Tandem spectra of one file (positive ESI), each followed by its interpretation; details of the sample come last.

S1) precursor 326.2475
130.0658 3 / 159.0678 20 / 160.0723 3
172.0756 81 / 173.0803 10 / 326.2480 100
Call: Likely formula C22H31NO ([M+H]+, ion C22H32NO+). Estimated probability 0.95. Observed at 17.2 min.
Peak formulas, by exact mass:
m/z 159.0678 C10H9NO+•
m/z 172.0756 C11H10NO+ (loss of C11H22)
m/z 326.2480 precursor
Candidates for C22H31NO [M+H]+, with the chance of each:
0.30 2-[(E)-tridec-4-enyl]-1H-quinolin-4-one, CCCCCCCCC=CCCCc1cc(=O)c2ccccc2[nH]1
0.70 something else

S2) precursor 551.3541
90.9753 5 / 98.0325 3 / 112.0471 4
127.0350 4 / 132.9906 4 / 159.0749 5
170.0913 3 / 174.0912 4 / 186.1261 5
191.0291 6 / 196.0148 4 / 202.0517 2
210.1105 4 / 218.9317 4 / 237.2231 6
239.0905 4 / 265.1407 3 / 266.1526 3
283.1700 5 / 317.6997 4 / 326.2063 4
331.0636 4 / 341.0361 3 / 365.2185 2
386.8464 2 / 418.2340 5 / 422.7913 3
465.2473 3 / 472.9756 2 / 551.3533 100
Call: No annotation. Observed at 17.4 min.

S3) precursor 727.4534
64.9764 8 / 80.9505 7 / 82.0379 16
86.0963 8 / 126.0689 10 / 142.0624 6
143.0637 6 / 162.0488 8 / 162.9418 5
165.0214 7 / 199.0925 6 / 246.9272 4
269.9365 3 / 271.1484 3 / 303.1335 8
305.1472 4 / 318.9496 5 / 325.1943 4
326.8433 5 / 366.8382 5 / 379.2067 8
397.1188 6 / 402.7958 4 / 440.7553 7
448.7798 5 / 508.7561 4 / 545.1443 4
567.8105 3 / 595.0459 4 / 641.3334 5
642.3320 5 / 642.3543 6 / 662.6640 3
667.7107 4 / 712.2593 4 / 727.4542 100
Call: Unknown. Observed at 17.3 min.

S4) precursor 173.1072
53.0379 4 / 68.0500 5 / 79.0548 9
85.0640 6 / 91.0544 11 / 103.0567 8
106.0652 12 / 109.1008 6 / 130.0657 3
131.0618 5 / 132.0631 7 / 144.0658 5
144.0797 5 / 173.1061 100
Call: Composition C11H13N2+; not identified further. Estimated probability 0.99. Observed at 17.5 min.
Peak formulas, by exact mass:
m/z 53.0379 C4H5+ (loss of C7H8N2)
m/z 68.0500 C4H6N+ (loss of C7H7N)
m/z 79.0548 C6H7+ (loss of C5H6N2)
m/z 91.0544 C7H7+ (loss of C4H6N2)
m/z 106.0652 C7H8N+ (loss of C4H5N)
m/z 130.0657 C9H8N+ (loss of C2H5N)
m/z 173.1061 precursor

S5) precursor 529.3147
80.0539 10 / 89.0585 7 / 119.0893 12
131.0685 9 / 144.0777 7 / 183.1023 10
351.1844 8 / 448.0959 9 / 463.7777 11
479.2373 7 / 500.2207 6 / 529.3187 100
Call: Not annotated. Observed at 17.3 min.

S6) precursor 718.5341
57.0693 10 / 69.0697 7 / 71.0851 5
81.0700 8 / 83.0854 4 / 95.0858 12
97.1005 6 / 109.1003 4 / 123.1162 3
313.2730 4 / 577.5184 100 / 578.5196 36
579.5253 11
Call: [M+H]+ of PE 34:1, C39H76NO8P (rule-based lipid annotation). Only the total of carbons and double bonds is known. Observed at 17.5 min.
Peak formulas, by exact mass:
m/z 57.0693 C4H9+
m/z 69.0697 C5H9+
m/z 71.0851 C5H11+
m/z 81.0700 C6H9+
m/z 95.0858 C7H11+
m/z 97.1005 C7H13+
m/z 313.2730 C19H37O3+
m/z 577.5184 C37H69O4+ (loss of C2H8NO4P)

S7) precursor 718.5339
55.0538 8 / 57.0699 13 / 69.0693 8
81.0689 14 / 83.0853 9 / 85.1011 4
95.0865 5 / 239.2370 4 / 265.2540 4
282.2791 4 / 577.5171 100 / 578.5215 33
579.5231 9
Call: Level 3: PE 34:1 | C39H76NO8P | [M+H]+. Sum composition; the individual chains are not resolved. Observed at 17.3 min.
Peak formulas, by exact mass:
m/z 55.0538 C4H7+
m/z 57.0699 C4H9+
m/z 69.0693 C5H9+
m/z 83.0853 C6H11+
m/z 95.0865 C7H11+
m/z 577.5171 C37H69O4+ (loss of C2H8NO4P)

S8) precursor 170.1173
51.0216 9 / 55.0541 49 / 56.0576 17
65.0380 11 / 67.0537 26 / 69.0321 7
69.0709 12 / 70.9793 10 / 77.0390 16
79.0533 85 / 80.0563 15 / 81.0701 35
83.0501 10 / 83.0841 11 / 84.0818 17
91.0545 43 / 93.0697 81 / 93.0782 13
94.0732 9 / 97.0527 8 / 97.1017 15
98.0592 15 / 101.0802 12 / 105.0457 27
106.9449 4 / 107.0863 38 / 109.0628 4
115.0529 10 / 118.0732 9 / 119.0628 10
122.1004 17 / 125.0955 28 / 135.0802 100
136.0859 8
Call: Composition C9H16NO2+; not identified further. Estimated probability 0.93. Observed at 17.6 min.
Peak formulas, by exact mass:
m/z 55.0541 C4H7+ (loss of C5H9NO2)
m/z 65.0380 C5H5+ (loss of C4H11NO2)
m/z 67.0537 C5H7+ (loss of C4H9NO2)
m/z 77.0390 C6H5+ (loss of C3H11NO2)
m/z 79.0533 C6H7+ (loss of C3H9NO2)
m/z 81.0701 C6H9+ (loss of C3H7NO2)
m/z 83.0501 C5H7O+ (loss of C4H9NO)
m/z 91.0545 C7H7+ (loss of C2H9NO2)
m/z 93.0697 C7H9+ (loss of C2H7NO2)
m/z 97.1017 C7H13+ (loss of C2H3NO2)
m/z 98.0592 C5H8NO+ (loss of C4H8O)
m/z 107.0863 C8H11+ (loss of CH5NO2)
m/z 125.0955 C8H13O+ (loss of CH3NO)
m/z 135.0802 C9H11O+ (loss of H2O + NH3)

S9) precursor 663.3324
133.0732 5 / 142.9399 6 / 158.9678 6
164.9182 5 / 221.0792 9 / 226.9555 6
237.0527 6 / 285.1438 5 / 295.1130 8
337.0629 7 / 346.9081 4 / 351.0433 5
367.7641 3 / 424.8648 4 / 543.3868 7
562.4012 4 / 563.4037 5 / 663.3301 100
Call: No confident match or formula. Observed at 17.7 min.

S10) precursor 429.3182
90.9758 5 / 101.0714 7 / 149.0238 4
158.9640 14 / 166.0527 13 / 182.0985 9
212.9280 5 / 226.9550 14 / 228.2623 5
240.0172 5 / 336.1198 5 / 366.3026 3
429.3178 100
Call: Unassigned. Observed at 17.7 min.

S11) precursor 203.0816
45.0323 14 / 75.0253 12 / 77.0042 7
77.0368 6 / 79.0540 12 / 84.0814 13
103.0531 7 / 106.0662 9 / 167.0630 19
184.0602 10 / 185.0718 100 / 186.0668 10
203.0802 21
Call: Likely formula C11H10N2O2 ([M+H]+, ion C11H11N2O2+). Estimated probability 0.97. Observed at 17.7 min.
Peak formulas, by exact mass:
m/z 79.0540 C6H7+ (loss of C5H4N2O2)
m/z 185.0718 C11H9N2O+ (loss of H2O)
m/z 203.0802 precursor
Candidates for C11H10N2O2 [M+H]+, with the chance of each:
0.43 Vasicinone, O=c1c2ccccc2nc2n1CCC2O
0.57 something else

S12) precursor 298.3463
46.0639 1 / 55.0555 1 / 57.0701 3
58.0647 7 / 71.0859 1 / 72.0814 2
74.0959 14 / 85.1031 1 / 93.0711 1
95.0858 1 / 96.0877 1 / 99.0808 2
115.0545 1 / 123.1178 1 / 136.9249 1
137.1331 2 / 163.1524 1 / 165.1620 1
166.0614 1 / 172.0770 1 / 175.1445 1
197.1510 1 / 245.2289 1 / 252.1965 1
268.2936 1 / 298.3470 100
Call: Composition C20H44N+; not identified further. Estimated probability 1.00. Observed at 17.4 min.
Peak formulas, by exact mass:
m/z 57.0701 C4H9+
m/z 58.0647 C3H8N+
m/z 71.0859 C5H11+
m/z 72.0814 C4H10N+
m/z 74.0959 C4H12N+
m/z 298.3470 precursor

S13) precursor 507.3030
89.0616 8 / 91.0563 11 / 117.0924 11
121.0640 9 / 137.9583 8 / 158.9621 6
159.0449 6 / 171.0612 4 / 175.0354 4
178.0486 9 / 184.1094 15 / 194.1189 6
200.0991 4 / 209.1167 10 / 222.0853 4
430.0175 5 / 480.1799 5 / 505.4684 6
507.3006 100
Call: No annotation. Observed at 17.3 min.

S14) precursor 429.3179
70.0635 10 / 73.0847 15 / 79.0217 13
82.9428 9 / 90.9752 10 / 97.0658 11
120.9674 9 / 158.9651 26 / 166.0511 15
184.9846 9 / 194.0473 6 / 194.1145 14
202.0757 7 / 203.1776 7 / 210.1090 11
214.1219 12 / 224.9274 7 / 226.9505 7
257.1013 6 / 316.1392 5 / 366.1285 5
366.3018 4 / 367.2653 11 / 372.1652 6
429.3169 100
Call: No confident match or formula. Observed at 17.6 min.

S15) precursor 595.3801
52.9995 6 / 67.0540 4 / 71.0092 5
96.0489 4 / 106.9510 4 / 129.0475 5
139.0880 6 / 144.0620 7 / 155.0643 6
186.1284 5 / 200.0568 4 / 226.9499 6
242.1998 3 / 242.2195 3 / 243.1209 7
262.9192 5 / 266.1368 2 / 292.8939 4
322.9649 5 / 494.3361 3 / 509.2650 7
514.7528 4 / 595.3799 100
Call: Not annotated. Observed at 17.4 min.

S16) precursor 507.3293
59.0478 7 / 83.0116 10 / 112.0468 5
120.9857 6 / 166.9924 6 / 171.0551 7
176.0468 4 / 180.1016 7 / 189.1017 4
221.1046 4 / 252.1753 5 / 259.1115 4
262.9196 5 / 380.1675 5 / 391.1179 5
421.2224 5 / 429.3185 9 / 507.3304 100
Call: No annotation. Observed at 17.3 min.

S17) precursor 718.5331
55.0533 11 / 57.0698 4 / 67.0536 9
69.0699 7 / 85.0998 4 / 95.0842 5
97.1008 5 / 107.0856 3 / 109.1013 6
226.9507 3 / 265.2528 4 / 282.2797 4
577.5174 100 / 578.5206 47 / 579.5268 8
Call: phosphatidylethanolamine; PE 34:1; C39H76NO8P; [M+H]+. Observed at 17.3 min.
Peak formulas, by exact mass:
m/z 55.0533 C4H7+
m/z 67.0536 C5H7+
m/z 69.0699 C5H9+
m/z 97.1008 C7H13+
m/z 109.1013 C8H13+
m/z 265.2528 C18H33O+
m/z 577.5174 C37H69O4+ (loss of C2H8NO4P)

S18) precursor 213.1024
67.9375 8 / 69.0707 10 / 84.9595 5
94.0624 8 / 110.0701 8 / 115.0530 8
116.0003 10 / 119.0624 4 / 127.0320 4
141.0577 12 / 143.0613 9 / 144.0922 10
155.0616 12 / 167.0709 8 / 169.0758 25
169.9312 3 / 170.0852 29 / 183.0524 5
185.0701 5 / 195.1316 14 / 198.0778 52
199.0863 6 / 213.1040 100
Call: Unassigned. Observed at 17.2 min.

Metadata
Species: Pseudomonas aeruginosa
Acquired on: timsTOF Pro
Run details: medium: LB medium; extract: methanol; strain: isolate ESP088; method: reversed-phase C18 LC-MS, ESI positive, timsTOF Pro; time: grown to OD600 about 2; material: bacterial cell pellet
Data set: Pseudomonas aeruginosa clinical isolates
